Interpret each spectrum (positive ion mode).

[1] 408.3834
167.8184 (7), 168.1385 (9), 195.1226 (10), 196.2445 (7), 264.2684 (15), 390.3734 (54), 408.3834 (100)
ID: The ion is C26H50NO2+. Confidence 0.99. RT = 14.5 min

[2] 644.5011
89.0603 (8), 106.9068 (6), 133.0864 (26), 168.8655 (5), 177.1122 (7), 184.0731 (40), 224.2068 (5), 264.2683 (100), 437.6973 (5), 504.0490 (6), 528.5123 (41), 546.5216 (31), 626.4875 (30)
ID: Likely formula C36H70NO6P ([M+H]+, ion C36H71NO6P+). Confidence 0.95. RT = 14.3 min

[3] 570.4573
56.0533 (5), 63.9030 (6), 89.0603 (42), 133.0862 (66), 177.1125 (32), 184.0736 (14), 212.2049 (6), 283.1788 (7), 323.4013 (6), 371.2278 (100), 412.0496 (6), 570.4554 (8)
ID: Fragments: 371.2278 C16H35O9+, 177.1125 C8H17O4+, 133.0862 C6H13O3+, 89.0603 C4H9O2+. Likely formula C29H60O9 ([M+NH4]+, ion C29H64NO9+). Confidence 0.91. RT = 14.9 min.
Chance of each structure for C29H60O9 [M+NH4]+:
  CCCCCCCCCCCC(C)OCCOCCOCCOCCOCCOCCOCCOCCO (23%)
  CCCCCCCCCCCCCOCCOCCOCCOCCOCCOCCOCCOCCO (6%)
  CCCCCCC(CCCCCC)OCCOCCOCCOCCOCCOCCOCCOCCO (in silico) (3%)
  not listed (68%)

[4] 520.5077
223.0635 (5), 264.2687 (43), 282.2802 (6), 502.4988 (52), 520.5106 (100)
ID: Fragment formulas: 502.4988 C34H64NO+, 282.2802 C18H36NO+, 264.2687 C18H34N+. The ion is C34H66NO2+. Confidence 1.00. RT = 14.4 min

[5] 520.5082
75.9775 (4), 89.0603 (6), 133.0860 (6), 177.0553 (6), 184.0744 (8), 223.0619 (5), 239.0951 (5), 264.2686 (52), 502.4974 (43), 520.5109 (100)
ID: Assigned ions: 502.4974 C34H64NO+, 264.2686 C18H34N+. [M+H-H2O]+ of Cer 18:1;O2/16:0, C34H67NO3 (rule-based lipid annotation). RT = 14.0 min

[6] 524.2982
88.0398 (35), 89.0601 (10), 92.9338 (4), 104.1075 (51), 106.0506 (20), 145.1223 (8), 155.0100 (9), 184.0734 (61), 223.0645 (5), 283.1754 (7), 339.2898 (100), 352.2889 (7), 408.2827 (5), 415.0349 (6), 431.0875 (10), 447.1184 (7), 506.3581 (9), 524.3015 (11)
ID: Likely formula C24H46NO9P ([M+H]+, ion C24H47NO9P+). Likely class: Glycerophospholipids. Confidence 0.95. RT = 14.1 min

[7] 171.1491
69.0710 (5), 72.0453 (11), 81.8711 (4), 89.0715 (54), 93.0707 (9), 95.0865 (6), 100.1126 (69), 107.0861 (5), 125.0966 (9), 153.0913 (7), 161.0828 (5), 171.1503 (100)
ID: Fragments: 100.1126 C6H14N+, 89.0715 C3H9N2O+, 72.0453 C3H6NO+. Likely formula C9H18N2O ([M+H]+, ion C9H19N2O+). Confidence 0.97. RT = 14.4 min

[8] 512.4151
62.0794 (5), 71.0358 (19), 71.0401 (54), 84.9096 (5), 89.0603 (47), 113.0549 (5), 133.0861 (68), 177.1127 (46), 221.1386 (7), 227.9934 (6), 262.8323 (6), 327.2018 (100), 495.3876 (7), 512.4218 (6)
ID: Fragments: 327.2018 C14H31O8+, 133.0861 C6H13O3+, 89.0603 C4H9O2+. Likely formula C26H54O8 ([M+NH4]+, ion C26H58NO8+). Confidence 0.93. RT = 14.5 min.
Chance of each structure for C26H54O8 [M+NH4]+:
  Dodecylheptaglycol, CCCCCCCCCCCCOCCOCCOCCOCCOCCOCCOCCO (13%)
  CCCCCCCCCCC(C)OCCOCCOCCOCCOCCOCCOCCO (in silico) (7%)
  CCCCCCCC(CCCC)OCCOCCOCCOCCOCCOCCOCCO (6%)
  not listed (74%)

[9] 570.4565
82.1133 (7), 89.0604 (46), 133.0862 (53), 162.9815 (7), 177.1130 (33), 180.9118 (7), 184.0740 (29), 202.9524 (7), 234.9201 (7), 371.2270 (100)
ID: Peaks explained: 371.2270 C16H35O9+, 177.1130 C8H17O4+, 133.0862 C6H13O3+, 89.0604 C4H9O2+. Likely formula C29H60O9 ([M+NH4]+, ion C29H64NO9+). Confidence 0.90. RT = 14.5 min.
Chance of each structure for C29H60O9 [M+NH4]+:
  CCCCCCCCCCCC(C)OCCOCCOCCOCCOCCOCCOCCOCCO (23%)
  CCCCCCCCCCCCCOCCOCCOCCOCCOCCOCCOCCOCCO (6%)
  CCCCCCC(CCCCCC)OCCOCCOCCOCCOCCOCCOCCOCCO (in silico) (3%)
  not listed (68%)

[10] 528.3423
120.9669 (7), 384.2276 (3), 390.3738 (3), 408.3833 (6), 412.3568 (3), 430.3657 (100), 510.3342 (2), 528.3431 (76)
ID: [M+Na]+ of CerP 26:1;O2, C26H52NO6P. Confidence 0.97. RT = 14.7 min

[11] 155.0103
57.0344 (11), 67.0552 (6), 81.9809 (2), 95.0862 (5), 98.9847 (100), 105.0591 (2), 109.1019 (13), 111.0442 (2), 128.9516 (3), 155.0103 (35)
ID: The ion is C3H8O5P+. Possibly formed in the source. Confidence 0.90. RT = 14.9 min

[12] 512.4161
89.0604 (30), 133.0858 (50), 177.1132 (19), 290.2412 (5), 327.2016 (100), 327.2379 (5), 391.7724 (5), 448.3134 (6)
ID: Peaks explained: 327.2016 C14H31O8+, 133.0858 C6H13O3+, 89.0604 C4H9O2+. Likely formula C26H54O8 ([M+NH4]+, ion C26H58NO8+). Confidence 0.94. RT = 14.7 min.
Chance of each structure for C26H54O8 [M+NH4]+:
  Dodecylheptaglycol, CCCCCCCCCCCCOCCOCCOCCOCCOCCOCCOCCO (13%)
  CCCCCCCCCCC(C)OCCOCCOCCOCCOCCOCCOCCO (in silico) (7%)
  CCCCCCCC(CCCC)OCCOCCOCCOCCOCCOCCOCCO (6%)
  not listed (74%)

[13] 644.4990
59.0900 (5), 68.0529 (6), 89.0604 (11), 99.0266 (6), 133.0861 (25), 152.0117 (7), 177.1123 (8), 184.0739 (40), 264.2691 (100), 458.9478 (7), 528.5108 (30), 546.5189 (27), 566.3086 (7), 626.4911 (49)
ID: Likely formula C36H70NO6P ([M+H]+, ion C36H71NO6P+). Likely class: Sphingolipids. Confidence 0.95. RT = 14.5 min

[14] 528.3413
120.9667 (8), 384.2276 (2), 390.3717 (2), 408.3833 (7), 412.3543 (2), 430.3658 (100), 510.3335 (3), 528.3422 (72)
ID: [M+Na]+ of CerP 26:1;O2, C26H52NO6P. Confidence 0.97. RT = 14.8 min

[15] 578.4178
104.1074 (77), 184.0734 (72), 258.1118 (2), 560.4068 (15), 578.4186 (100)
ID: Assigned ions: 560.4068 C30H59NO6P+, 104.1074 C5H14NO+. Lipid: LPC 22:1 (C30H60NO7P, [M+H]+). RT = 14.1 min

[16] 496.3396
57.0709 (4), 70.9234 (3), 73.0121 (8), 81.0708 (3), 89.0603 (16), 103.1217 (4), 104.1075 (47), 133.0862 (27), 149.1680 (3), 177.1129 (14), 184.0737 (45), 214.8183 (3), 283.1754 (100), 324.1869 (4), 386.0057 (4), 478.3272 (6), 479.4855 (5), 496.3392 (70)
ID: Fragments: 478.3272 C24H49NO6P+, 104.1075 C5H14NO+. Level 3: LPC 16:0 | C24H50NO7P | [M+H]+. RT = 14.4 min

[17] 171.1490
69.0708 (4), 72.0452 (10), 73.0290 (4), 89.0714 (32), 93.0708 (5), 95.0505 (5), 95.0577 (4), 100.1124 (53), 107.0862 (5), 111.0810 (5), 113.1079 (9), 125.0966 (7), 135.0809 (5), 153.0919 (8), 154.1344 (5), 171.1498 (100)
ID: Likely formula C9H18N2O ([M+H]+, ion C9H19N2O+). Confidence 0.93. RT = 14.0 min

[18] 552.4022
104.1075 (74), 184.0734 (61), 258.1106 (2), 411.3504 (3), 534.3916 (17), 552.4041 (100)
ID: Fragment formulas: 534.3916 C28H57NO6P+, 104.1075 C5H14NO+. Level 3: LPC 20:0 | C28H58NO7P | [M+H]+. RT = 14.1 min

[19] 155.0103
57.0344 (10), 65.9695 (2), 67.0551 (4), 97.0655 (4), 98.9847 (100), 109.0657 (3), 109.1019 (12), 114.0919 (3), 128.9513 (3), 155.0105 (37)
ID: Peaks explained: 98.9847 H4O4P+, 57.0344 C3H5O+. The ion is C3H8O5P+. Confidence 0.99. RT = 14.5 min.
Chance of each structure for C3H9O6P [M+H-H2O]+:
  Glycerol 3-phosphate, O=P(O)(O)OCC(O)CO (30%)
  not listed (70%)

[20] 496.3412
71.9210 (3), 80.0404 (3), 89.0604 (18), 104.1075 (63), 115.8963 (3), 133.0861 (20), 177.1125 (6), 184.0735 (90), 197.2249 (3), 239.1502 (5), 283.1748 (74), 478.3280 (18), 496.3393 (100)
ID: Fragments: 478.3280 C24H49NO6P+, 104.1075 C5H14NO+. [M+H]+ of LPC 16:0, C24H50NO7P (rule-based lipid annotation). RT = 14.1 min

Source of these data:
Species: Mus musculus
Mass spectrometer: Q Exactive
Sample: material: whole brain; extract: chloroform lipid extract, 3x diluted; genotype: wild type
Dataset: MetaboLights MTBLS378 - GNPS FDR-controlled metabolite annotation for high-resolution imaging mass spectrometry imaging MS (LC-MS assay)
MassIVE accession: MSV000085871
